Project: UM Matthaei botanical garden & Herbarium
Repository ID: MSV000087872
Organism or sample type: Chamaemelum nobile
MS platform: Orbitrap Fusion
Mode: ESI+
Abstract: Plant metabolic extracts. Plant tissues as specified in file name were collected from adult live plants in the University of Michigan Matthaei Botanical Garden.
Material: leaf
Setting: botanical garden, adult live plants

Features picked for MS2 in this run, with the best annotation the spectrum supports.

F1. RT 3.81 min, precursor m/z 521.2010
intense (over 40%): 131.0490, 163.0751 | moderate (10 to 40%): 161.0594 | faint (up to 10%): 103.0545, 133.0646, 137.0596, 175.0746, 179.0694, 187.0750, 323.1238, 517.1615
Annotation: Ion formula C26H33O11+; adduct and structure open. (p = 1.00).
Peak formulas, by exact mass: m/z 131.0490 C9H7O+; m/z 161.0594 C10H9O2+; m/z 163.0751 C10H11O2+

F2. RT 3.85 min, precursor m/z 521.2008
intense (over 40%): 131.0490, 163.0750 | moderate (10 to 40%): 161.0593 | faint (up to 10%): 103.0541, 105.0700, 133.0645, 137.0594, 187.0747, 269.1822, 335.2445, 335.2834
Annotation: Ion formula C26H33O11+; adduct and structure open. (p = 1.00).
Peak formulas, by exact mass: m/z 103.0541 C8H7+; m/z 131.0490 C9H7O+; m/z 161.0593 C10H9O2+; m/z 163.0750 C10H11O2+

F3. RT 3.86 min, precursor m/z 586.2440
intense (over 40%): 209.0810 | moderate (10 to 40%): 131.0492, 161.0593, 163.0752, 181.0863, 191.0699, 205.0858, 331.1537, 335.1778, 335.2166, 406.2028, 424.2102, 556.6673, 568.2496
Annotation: No annotation.

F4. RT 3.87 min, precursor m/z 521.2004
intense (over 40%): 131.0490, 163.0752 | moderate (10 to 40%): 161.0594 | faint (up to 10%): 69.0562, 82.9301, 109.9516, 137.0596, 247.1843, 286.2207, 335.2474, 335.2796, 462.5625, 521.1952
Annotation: Ion formula C26H33O11+; adduct and structure open. (p = 1.00).
Peak formulas, by exact mass: m/z 131.0490 C9H7O+; m/z 137.0596 C8H9O2+; m/z 161.0594 C10H9O2+; m/z 163.0752 C10H11O2+

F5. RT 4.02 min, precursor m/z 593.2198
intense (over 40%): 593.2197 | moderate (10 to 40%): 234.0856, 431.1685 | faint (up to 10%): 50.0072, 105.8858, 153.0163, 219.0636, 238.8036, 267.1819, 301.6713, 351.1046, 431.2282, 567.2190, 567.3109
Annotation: Ion formula C27H38NaO13+; adduct and structure open. (p = 0.92).
Possible structures for C27H38O13 [M+Na]+ (probability): COc1cc(C(O)C(CO)Oc2c(OC)cc(CCCO)cc2OC)ccc1OC1OC(CO)C(O)C(O)C1O, p=0.17; other, p=0.83
Peak formulas, by exact mass: m/z 153.0163 C5H6NaO4+; m/z 219.0636 C10H12NaO4+; m/z 234.0856 C11H15NaO4+•; m/z 351.1046 C15H20NaO8+; m/z 431.1685 C21H28NaO8+; m/z 431.2282 C21H35O9+; m/z 593.2197 precursor
